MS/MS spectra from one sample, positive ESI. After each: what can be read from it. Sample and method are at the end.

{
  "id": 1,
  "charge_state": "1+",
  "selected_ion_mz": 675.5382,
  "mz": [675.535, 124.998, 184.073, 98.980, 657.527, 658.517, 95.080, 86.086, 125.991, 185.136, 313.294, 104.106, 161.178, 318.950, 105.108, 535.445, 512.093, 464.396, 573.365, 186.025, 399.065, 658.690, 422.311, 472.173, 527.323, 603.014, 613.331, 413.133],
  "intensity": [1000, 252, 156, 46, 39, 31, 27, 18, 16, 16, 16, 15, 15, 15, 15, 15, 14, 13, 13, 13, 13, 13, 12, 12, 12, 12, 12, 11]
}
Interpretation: Fragments are those of a sphingomyelin. Mass fits SM 32:1;O2, C37H75N2O6P, as [M+H]+. Observed at 9.1 min.
Fragment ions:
- 675.535: C37H76N2O6P+ precursor
- 658.517: C37H73NO6P+ (NH3 lost)
- 657.527: C37H74N2O5P+ (H2O lost)
- 535.445: C30H64O5P+
- 184.073: C5H15NO4P+
- 124.998: C4HN2O3+
- 104.106: C5H14NO+

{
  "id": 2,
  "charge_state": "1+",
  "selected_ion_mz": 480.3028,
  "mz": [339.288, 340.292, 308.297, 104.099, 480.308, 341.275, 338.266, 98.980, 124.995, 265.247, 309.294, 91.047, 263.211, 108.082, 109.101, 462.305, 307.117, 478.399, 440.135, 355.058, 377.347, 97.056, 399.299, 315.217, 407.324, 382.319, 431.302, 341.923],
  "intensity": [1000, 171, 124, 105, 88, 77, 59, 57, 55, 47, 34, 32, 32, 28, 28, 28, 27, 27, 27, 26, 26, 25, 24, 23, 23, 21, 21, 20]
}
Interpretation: Lipid: LPE 18:1 (C23H46NO7P, [M+H]+). Double-bond position and branching are not determined. Observed at 9.7 min.
Fragment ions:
- 480.308: C23H47NO7P+ precursor
- 339.288: C21H39O3+
- 338.266: C20H36NO3+

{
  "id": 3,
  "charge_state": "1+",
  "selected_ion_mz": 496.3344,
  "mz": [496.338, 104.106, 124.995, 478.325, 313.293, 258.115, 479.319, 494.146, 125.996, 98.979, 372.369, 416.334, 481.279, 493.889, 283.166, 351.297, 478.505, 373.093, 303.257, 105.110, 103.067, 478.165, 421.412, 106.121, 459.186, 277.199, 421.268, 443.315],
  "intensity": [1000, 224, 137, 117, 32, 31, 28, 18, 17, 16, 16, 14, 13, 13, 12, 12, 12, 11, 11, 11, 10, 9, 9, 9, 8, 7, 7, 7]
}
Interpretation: Ion formula C24H51NO7P+; adduct and structure open. Likely class: Glycerophospholipids. Estimated probability 0.98. Observed at 10.2 min.
Fragment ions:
- 496.338: C24H51NO7P+ precursor
- 478.325: C24H49NO6P+ (H2O lost)
- 283.166: C12H28O5P+
- 104.106: C5H14NO+

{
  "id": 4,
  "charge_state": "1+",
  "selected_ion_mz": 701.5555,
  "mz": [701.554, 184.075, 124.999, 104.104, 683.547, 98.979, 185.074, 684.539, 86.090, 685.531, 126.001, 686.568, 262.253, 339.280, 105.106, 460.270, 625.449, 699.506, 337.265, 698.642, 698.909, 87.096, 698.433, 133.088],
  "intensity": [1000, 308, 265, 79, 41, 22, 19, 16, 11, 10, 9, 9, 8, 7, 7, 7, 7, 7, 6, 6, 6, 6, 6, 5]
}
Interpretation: Lipid SM 34:2;O2 (C39H77N2O6P, [M+H]+); chains and positions are not fixed. Estimated probability 0.95. Observed at 10.7 min.
Fragment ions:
- 701.554: C39H78N2O6P+ precursor
- 683.547: C39H76N2O5P+ (H2O lost)
- 184.075: C12H10NO+
- 124.999: C2H6O4P+

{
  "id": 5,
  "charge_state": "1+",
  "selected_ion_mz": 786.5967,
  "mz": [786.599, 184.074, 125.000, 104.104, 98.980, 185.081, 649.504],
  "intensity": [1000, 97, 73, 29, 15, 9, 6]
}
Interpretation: [M+H]+ of PC 36:2, C44H84NO8P (rule-based lipid annotation). Observed at 11.5 min.
Fragment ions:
- 786.599: C44H85NO8P+ precursor
- 184.074: C12H10NO+
- 125.000: C2H6O4P+

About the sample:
Sample origin: Homo sapiens
Instrument: micrOTOF-Q II
Study design: Cells infected with SARS-CoV-2 are studied by metabolomics and lipidomics using HPLC-MS to find biomarkers of the inflammatory condition.
Study: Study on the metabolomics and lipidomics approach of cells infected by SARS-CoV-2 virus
